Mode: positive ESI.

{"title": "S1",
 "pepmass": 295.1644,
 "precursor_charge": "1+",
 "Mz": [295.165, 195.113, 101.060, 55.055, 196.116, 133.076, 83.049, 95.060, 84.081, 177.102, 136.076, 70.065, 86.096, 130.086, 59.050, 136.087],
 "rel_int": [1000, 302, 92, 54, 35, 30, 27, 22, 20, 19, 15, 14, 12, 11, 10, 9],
 "ann": ["C15H23N2O4+ precursor", "C10H15N2O2+", "C5H9O2+", "C4H7+", "", "C8H9N2+", "C5H7O+", "C5H7N2+", "C5H10N+", "C10H13N2O+", "C8H10NO+", "C4H8N+", "C5H12N+", "", "", ""]}
Annotation: The ion is C15H23N2O4+. (p = 1.00). Retention 1.6 min.

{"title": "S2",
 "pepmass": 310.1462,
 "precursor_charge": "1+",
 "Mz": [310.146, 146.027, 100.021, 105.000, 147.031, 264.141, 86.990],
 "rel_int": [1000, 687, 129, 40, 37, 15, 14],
 "ann": ["C16H24NO3S+ precursor", "C5H8NO2S+", "C4H6NS+", "C3H5O2S+", "", "", ""]}
Annotation: Formula only (level 4): C16H23NO3S, [M+H]+. Retention 1.7 min.

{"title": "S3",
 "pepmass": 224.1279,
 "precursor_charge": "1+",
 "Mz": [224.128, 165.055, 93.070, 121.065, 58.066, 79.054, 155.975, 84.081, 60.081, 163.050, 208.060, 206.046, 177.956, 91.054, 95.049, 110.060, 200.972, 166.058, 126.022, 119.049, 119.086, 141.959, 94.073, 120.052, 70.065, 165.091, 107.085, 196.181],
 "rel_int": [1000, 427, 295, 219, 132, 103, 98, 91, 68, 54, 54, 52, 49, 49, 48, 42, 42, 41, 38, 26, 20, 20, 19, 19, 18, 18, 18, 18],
 "ann": ["C12H18NO3+ precursor", "C9H9O3+ loss of C3H9N", "C7H9+", "C8H9O+", "C3H8N+", "C6H7+", "", "C5H10N+", "C3H10N+", "", "", "", "", "C7H7+", "C6H7O+", "C6H8NO+", "", "", "", "C8H7O+", "C9H11+", "", "", "", "C4H8N+", "C10H13O2+ loss of C2H5NO", "C8H11+", ""]}
Annotation: The ion is C12H18NO3+. (p = 1.00). Retention 1.7 min.

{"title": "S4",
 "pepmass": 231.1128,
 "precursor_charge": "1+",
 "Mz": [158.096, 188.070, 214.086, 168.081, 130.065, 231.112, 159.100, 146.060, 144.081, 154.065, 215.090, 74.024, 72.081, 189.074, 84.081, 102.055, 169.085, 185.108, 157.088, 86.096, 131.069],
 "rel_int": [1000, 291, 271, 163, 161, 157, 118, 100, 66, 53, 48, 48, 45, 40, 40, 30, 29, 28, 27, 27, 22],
 "ann": ["C11H12N+ loss of C2H3NO2", "C11H10NO2+ loss of C2H5N", "C13H12NO2+ loss of NH3", "C12H10N+ loss of CH5NO2", "C9H8N+ indolylmethyl (quinolinium)", "C13H15N2O2+ precursor", "", "C9H8NO+ loss of C4H7NO", "C10H10N+ loss of C3H5NO2", "C11H8N+ loss of C2H7NO2", "", "C2H4NO2+", "", "", "", "C4H8NO2+", "", "C12H13N2+ loss of CH2O2", "", "", ""]}
Annotation: Level 2: Tetrahydroharman-3-carboxylic acid | C13H14N2O2 | [M+H]+ | CC1NC(C(=O)O)Cc2c1[nH]c1ccccc21. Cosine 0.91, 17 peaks. Retention 1.7 min.

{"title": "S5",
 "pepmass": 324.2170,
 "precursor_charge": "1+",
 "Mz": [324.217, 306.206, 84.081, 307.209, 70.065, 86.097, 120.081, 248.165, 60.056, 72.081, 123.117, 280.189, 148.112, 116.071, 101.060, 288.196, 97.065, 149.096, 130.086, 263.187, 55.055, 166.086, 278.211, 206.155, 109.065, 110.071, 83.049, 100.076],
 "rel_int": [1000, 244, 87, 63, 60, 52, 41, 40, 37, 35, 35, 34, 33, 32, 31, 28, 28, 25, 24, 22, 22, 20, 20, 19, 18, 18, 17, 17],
 "ann": ["C18H30NO4+ precursor", "C18H28NO3+ loss of H2O", "C5H10N+", "", "C4H8N+", "C5H12N+", "C8H10N+", "C15H22NO2+ loss of C3H8O2", "", "C4H10N+", "C9H15+", "C16H26NO3+ loss of C2H4O", "C10H14N+", "C5H10NO2+", "C5H9O2+", "C18H26NO2+ loss of 2 H2O", "C6H9O+", "C10H13O+", "C6H12NO2+", "", "C4H7+", "C9H12NO2+", "C17H28NO2+ loss of CH2O2", "C13H20NO+", "C7H9O+", "", "C5H7O+", "C5H10NO+"]}
Annotation: Ion C18H30NO4+, likely [M+H]+ of C18H29NO4; structure open. (p = 0.73). Retention 1.7 min.

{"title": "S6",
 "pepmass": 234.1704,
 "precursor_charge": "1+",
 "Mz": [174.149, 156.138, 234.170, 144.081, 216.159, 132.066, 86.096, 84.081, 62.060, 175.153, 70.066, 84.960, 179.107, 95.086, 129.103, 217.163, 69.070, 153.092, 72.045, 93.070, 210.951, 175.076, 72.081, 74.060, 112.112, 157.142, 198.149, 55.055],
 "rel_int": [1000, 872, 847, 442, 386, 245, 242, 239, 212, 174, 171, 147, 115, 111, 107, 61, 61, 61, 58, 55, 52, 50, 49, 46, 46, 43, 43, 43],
 "ann": ["C9H20NO2+ loss of C2H4O2", "C9H18NO+ loss of C2H6O3", "C11H24NO4+ precursor", "", "C11H22NO3+ loss of H2O", "C5H10NO3+", "C5H12N+", "C5H10N+", "C2H8NO+", "", "C4H8N+", "", "", "C7H11+", "", "", "C5H9+", "C9H13O2+ loss of C2H11NO2", "C3H6NO+", "C7H9+", "", "", "C4H10N+", "C3H8NO+", "C7H14N+", "", "C11H20NO2+ loss of 2 H2O", "C4H7+"]}
Annotation: Ion C11H24NO4+, likely [M+H]+ of C11H23NO4; structure open. (p = 0.97). Retention 1.7 min.
Chance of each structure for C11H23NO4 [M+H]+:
- CCCCCC(O)C(CC(=O)O)NCCO (in silico) (0.11)
- other (0.89)

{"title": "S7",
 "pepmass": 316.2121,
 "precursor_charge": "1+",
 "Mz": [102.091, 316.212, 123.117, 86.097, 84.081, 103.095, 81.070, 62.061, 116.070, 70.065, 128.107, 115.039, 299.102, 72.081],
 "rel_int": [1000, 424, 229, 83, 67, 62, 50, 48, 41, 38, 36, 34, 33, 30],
 "ann": ["C5H12NO+", "C16H30NO5+ precursor", "C9H15+", "C5H12N+", "C5H10N+", "", "C6H9+", "C2H8NO+", "C5H10NO2+", "", "", "", "", ""]}
Annotation: Ion C16H30NO5+, likely [M+H]+ of C16H29NO5; structure open. Likely class: Fatty Acyls. (p = 0.96). Retention 1.7 min.
Chance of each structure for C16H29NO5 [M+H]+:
- COC(=O)CCC(=O)OCCN1C(C)(C)CC(O)CC1(C)C (0.10)
- CC1(C)CC(OC(=O)CCCC(=O)O)CC(C)(C)N1CCO (in silico) (0.04)
- COC(=O)CCC(=O)OC1CC(C)(C)N(CCO)C(C)(C)C1 (in silico) (0.04)
- other (0.82)

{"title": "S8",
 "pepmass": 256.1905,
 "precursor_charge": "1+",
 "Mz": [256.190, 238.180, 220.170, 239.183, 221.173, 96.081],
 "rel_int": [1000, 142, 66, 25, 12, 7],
 "ann": ["C14H26NO3+ precursor", "C14H24NO2+ loss of H2O", "C14H22NO+ loss of 2 H2O", "", "", "C6H10N+"]}
Annotation: The ion is C14H26NO3+. (p = 1.00). Retention 1.8 min.

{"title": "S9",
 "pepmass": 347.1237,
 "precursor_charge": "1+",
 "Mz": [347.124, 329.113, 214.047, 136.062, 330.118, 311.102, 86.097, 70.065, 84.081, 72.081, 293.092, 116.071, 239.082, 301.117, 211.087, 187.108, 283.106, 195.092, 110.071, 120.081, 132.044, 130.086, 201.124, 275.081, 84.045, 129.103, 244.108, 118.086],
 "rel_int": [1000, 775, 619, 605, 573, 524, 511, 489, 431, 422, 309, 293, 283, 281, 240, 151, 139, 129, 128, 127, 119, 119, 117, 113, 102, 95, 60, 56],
 "ann": ["C17H19N2O6+ precursor", "C17H17N2O5+ loss of H2O", "", "", "", "C17H15N2O4+ loss of 2 H2O", "C5H12N+", "C4H8N+", "C5H10N+", "C4H10N+", "C17H13N2O3+ loss of 3 H2O", "C5H10NO2+", "C14H11N2O2+", "C16H17N2O4+ loss of CH2O2", "C13H11N2O+", "", "C16H15N2O3+ loss of CH2O2 + H2O", "C13H11N2+", "", "C8H10N+", "C8H6NO+", "C6H12NO2+", "", "C17H11N2O2+ loss of H8O4", "C4H6NO+", "C6H13N2O+", "", "C5H12NO2+"]}
Annotation: Ion C17H19N2O6+, likely [M+H]+ of C17H18N2O6; structure open. (p = 0.80). Retention 1.8 min.

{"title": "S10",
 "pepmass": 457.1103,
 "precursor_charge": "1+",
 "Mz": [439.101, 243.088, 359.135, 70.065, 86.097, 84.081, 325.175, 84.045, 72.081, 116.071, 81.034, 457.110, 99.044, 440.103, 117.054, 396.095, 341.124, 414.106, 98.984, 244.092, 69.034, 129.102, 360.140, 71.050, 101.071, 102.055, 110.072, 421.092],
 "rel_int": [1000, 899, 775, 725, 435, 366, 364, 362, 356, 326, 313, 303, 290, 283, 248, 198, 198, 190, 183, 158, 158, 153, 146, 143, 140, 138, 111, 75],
 "ann": ["C17H20N4O8P+ loss of H2O", "", "C17H19N4O5+ loss of H3PO4", "C4H8N+", "", "C5H10N+", "", "", "C4H10N+", "C5H10NO2+", "C5H5O+", "C17H22N4O9P+ precursor", "C5H7O2+", "", "C5H9O3+", "C16H19N3O7P+ loss of CH3NO2", "", "C16H21N3O8P+ loss of HNCO", "", "", "C4H5O+", "", "", "C4H7O+", "", "", "", "C17H18N4O7P+ loss of 2 H2O"]}
Annotation: Level 3: C17H21N4O9P | [M+H]+ | flavin mononucleotide or isomer | Cc1cc2nc3c(=O)[nH]c(=O)nc-3n(CC(O)C(O)C(O)COP(=O)(O)O)c2cc1C. Belongs to Nucleosides, nucleotides, and analogues / Flavin nucleotides. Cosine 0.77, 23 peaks. Retention 1.8 min.

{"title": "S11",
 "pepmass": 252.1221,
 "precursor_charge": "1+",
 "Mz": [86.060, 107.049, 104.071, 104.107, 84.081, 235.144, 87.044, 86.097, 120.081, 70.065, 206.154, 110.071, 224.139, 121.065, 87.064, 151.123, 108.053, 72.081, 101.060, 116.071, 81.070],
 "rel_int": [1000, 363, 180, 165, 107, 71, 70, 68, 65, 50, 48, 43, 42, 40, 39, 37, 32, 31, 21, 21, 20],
 "ann": ["C4H8NO+", "C7H7O+", "C4H10NO2+", "C5H14NO+", "C5H10N+", "", "C4H7O2+", "C5H12N+", "C8H10N+", "C4H8N+", "", "", "", "C8H9O+", "", "", "", "", "", "", ""]}
Annotation: Ion C13H18NO4+, likely [M+H]+ of C13H17NO4; structure open. Likely class: Carboxylic acids and derivatives. (p = 0.96). Retention 1.8 min.
Chance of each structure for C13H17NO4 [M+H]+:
- O=C(O)CCCNC(=O)CCc1ccc(O)cc1 (in silico) (0.17)
- other (0.83)

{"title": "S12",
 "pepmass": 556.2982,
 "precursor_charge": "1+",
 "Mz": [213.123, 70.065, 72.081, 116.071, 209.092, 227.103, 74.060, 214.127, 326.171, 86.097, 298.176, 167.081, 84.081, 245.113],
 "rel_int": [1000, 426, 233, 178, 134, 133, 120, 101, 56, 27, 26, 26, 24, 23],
 "ann": ["C10H17N2O3+", "C4H8N+", "C4H10N+", "C5H10NO2+", "C10H13N2O3+", "C10H15N2O4+", "C3H8NO+", "", "C15H24N3O5+", "", "", "", "", ""]}
Annotation: Ion C25H42N5O9+, likely [M+H]+ of C25H41N5O9; structure open. Likely class: Polypeptides. (p = 0.99). Retention 1.8 min.
Chance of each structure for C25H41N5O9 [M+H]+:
- CC(=O)NC(C(=O)NC(C(=O)NC(C(=O)N1CCCC1C(=O)N1CCCC1C(=O)O)C(C)C)C(C)O)C(C)O (in silico) (0.20)
- other (0.80)

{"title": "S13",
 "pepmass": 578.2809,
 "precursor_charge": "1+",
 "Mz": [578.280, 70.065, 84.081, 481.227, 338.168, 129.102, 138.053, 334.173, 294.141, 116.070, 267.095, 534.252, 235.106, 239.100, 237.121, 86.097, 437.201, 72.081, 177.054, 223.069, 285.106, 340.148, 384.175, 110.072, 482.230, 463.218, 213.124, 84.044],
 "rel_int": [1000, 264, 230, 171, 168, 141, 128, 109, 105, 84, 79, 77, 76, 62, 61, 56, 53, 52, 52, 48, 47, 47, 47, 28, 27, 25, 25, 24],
 "ann": ["C25H41N5NaO9+ precursor", "C4H8N+", "C5H10N+", "", "", "C6H13N2O+", "C5H9NNaO2+", "", "", "C5H10NO2+", "", "", "", "", "C10H18N2NaO3+", "C5H12N+", "", "C4H10N+", "C10H9O3+", "C8H12N2NaO4+", "", "", "", "C5H8N3+", "", "", "", "C4H6NO+"]}
Annotation: Ion C25H41N5NaO9+, likely [M+Na]+ of C25H41N5O9; structure open. (p = 0.90). Retention 1.8 min.

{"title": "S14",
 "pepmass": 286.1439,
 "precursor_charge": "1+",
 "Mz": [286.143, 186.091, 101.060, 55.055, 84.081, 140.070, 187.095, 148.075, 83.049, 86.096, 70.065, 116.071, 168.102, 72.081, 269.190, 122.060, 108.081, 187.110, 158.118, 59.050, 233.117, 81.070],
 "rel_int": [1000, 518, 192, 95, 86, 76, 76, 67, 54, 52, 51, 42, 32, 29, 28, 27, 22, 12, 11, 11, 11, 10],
 "ann": ["C17H20NO3+ precursor", "C12H12NO+", "C5H9O2+", "C4H7+", "C5H10N+", "C7H10NO2+", "", "C9H10NO+", "C5H7O+", "C5H12N+", "C4H8N+", "C5H10NO2+", "C9H14NO2+", "C4H10N+", "", "C7H8NO+", "C7H10N+", "", "", "", "", ""]}
Annotation: The ion is C17H20NO3+. (p = 1.00). Retention 1.8 min.

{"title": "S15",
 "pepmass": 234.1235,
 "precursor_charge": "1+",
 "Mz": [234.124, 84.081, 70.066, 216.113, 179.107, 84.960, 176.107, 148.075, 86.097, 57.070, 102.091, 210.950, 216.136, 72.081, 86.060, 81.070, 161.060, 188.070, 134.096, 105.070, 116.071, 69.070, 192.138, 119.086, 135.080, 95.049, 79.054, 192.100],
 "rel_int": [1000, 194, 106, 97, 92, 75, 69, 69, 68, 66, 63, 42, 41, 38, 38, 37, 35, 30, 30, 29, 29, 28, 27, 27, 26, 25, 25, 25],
 "ann": ["C12H16N3O2+ precursor", "C5H10N+", "C4H8N+", "C12H14N3O+ loss of H2O", "C11H15O2+ loss of CHN3", "", "C11H14NO+ loss of CH2N2O", "C9H10NO+ loss of C3H6N2O", "C5H12N+", "C4H9+", "C5H12NO+", "", "", "C4H10N+", "C4H8NO+", "C6H9+", "C10H9O2+ loss of C2H7N3", "C11H10NO2+ loss of CH6N2", "C9H12N+", "C8H9+", "C5H10NO2+", "C5H9+", "", "C9H11+", "C9H11O+ loss of C3H5N3O", "C6H7O+", "C6H7+", ""]}
Annotation: Best ion formula, uncertain: C12H16N3O2+. (p = 0.77). Retention 1.9 min.

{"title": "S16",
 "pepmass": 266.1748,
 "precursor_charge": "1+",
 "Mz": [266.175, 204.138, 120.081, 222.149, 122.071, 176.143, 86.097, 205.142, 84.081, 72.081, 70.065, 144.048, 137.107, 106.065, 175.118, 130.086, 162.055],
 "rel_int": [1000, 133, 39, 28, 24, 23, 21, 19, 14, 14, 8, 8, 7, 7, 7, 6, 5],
 "ann": ["C15H24NO3+ precursor", "C13H18NO+ loss of C2H6O2", "C8H10N+", "C13H20NO2+ loss of C2H4O", "", "C12H18N+ loss of C3H6O3", "C5H12N+", "", "C5H10N+", "C4H10N+", "C4H8N+", "", "", "C7H8N+", "", "C6H12NO2+", ""]}
Annotation: The ion is C15H24NO3+. (p = 0.98). Retention 1.9 min.

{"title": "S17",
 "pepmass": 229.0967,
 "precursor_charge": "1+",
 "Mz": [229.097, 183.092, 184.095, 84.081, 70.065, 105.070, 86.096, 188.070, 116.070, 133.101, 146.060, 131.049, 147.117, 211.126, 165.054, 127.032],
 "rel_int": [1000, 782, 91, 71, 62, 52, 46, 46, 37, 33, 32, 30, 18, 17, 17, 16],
 "ann": ["C13H13N2O2+ precursor", "C12H11N2+ loss of CH2O2", "", "", "C4H8N+", "C8H9+", "", "C11H10NO2+ loss of C2H3N", "", "C10H13+ loss of C3N2O2", "C9H8NO+ loss of C4H5NO", "", "", "", "", ""]}
Annotation: Best ion formula, uncertain: C13H13N2O2+. (p = 0.76). Retention 1.9 min.
Chance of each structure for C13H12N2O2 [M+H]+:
- CC1=NC(C(=O)O)Cc2c1[nH]c1ccccc21 (0.32)
- other (0.68)

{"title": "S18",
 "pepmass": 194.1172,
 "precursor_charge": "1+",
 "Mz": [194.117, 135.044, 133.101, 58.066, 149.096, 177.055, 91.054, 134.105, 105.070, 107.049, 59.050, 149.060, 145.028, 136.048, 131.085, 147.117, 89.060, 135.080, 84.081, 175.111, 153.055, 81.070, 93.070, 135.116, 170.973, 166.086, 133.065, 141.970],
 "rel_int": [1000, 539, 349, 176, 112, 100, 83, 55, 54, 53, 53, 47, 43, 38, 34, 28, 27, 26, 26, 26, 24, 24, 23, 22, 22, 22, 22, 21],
 "ann": ["C11H16NO2+ precursor", "C8H7O2+ loss of C3H9N", "C10H13+ loss of CH3NO2", "C3H8N+", "C10H13O+ loss of CH3NO", "", "C7H7+", "", "C8H9+ loss of C3H7NO2", "C7H7O+ loss of C4H9NO", "C3H7O+", "C9H9O2+ loss of C2H7N", "", "", "C10H11+ loss of CH5NO2", "", "", "C9H11O+ loss of C2H5NO", "C5H10N+", "", "", "C6H9+", "C7H9+", "C10H15+ loss of CHNO2", "", "C9H12NO2+ loss of C2H4", "C9H9O+ loss of C2H7NO", ""]}
Annotation: The ion is C11H16NO2+. (p = 1.00). Retention 1.9 min.

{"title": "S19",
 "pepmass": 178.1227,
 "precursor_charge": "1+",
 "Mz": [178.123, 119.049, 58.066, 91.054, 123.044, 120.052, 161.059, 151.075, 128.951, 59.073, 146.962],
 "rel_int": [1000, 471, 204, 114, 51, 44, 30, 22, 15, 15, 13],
 "ann": ["C11H16NO+ precursor", "C8H7O+ loss of C3H9N", "C3H8N+", "C7H7+ loss of C4H9NO", "", "", "", "", "", "", ""]}
Annotation: The ion is C11H16NO+. Likely class: Benzene and substituted derivatives. (p = 1.00). Retention 1.9 min.
Chance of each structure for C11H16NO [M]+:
- (3-formylphenyl)methyl-trimethylazanium, C[N+](C)(C)Cc1cccc(C=O)c1 (0.34)
- (2-formylphenyl)methyl-trimethylazanium, C[N+](C)(C)Cc1ccccc1C=O (0.27)
- trimethyl(phenacyl)azanium, C[N+](C)(C)CC(=O)c1ccccc1 (0.16)
- (4-formylphenyl)methyl-trimethylazanium, C[N+](C)(C)Cc1ccc(C=O)cc1 (0.04)
- other (0.19)

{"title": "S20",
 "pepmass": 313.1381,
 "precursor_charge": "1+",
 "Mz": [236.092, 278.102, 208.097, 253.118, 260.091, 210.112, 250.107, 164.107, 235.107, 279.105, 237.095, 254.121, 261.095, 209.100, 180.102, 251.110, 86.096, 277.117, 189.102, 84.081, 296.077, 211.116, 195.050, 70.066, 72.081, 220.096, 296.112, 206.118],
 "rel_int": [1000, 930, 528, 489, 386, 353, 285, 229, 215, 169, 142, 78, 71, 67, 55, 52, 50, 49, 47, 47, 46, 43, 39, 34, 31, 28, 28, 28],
 "ann": ["C12H14NO4+ loss of C2H7NO2", "C14H16NO5+ loss of H2O + NH3", "C11H14NO3+", "C12H17N2O4+ loss of C2H4O2", "C14H14NO4+ loss of 2 H2O + NH3", "C11H16NO3+", "C13H16NO4+ loss of CH5NO2", "C10H14NO+", "C12H15N2O3+ loss of C2H6O3", "", "", "", "", "", "C10H14NO2+", "", "C5H12N+", "C14H17N2O4+ loss of 2 H2O", "C11H13N2O+", "C5H10N+", "", "", "", "", "", "", "", ""]}
Annotation: The ion is C14H21N2O6+. Likely class: Carboxylic acids and derivatives. (p = 0.99). Retention 1.9 min.

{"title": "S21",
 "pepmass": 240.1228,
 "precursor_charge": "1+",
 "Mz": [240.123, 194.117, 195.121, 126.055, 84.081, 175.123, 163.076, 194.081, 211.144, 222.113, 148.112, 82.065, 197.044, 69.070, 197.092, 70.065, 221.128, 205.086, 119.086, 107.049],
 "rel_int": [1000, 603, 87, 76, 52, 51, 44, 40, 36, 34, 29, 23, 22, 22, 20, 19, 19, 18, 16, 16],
 "ann": ["C12H18NO4+ precursor", "C11H16NO2+ loss of CH2O2", "", "C6H8NO2+", "C5H10N+", "", "C10H11O2+ loss of C2H7NO2", "C10H12NO3+ loss of C2H6O", "", "C12H16NO3+ loss of H2O", "C10H14N+ loss of C2H4O4", "", "", "", "", "", "", "", "", ""]}
Annotation: Ion C12H18NO4+, likely [M+H]+ of C12H17NO4; structure open. (p = 0.98). Retention 1.9 min.

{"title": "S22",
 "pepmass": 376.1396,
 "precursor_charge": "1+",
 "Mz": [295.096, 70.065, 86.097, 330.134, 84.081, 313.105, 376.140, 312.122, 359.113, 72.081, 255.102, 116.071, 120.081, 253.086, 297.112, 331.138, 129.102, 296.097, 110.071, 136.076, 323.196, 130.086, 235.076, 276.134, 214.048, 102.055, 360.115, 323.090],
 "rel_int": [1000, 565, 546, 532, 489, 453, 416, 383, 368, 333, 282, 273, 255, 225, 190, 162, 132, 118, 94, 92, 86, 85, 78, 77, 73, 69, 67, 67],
 "ann": ["C18H15O4+ loss of CH7NO3", "C4H8N+", "C5H12N+", "C18H20NO5+ loss of CH2O2", "C5H10N+", "C18H17O5+ loss of CH5NO2", "C19H22NO7+ precursor", "C18H18NO4+ loss of CH2O2 + H2O", "C19H19O7+ loss of NH3", "C4H10N+", "C16H15O3+", "C5H10NO2+", "C8H10N+", "C16H13O3+", "C18H17O4+ loss of CH5NO3", "", "", "", "", "C8H10NO+", "", "C6H12NO2+", "C16H11O2+", "", "C12H8NO3+", "C4H8NO2+", "", "C19H15O5+ loss of 2 H2O + NH3"]}
Annotation: The ion is C19H22NO7+. (p = 0.98). Retention 1.9 min.

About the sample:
Species: Mus musculus
Instrument: Q Exactive
Study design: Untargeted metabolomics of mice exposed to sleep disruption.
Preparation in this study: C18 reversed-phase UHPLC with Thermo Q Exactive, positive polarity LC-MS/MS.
Treatment: sleep disruption (group not specified)
Method: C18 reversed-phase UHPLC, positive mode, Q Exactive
Strain: C57BL/6N
Dataset: ONR MouseStudy
Repository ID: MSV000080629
